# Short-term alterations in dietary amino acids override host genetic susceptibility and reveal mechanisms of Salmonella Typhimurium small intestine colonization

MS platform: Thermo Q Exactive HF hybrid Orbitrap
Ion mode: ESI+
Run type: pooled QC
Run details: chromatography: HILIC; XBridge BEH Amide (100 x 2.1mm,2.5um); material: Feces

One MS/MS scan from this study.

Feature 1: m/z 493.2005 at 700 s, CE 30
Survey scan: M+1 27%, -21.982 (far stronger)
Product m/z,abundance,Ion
493.2006,100,C18H34N2NaO12+ (precursor)
211.1055,11,C8H16N2NaO3+
305.0848,10,C10H18NaO9+
373.1594,9,C14H26N2NaO8+
331.1505,8,C14H23N2O7+
84.0812,5,C5H10N+
129.1017,4,C6H13N2O+
329.1354,4,
390.2221,3,
197.7851,3,
70.0654,3,C4H8N+
243.2698,3,
73.0027,2,
Call: Ion C18H34N2NaO12+, likely [M+Na]+ of C18H34N2O12; structure open. (p = 0.92)
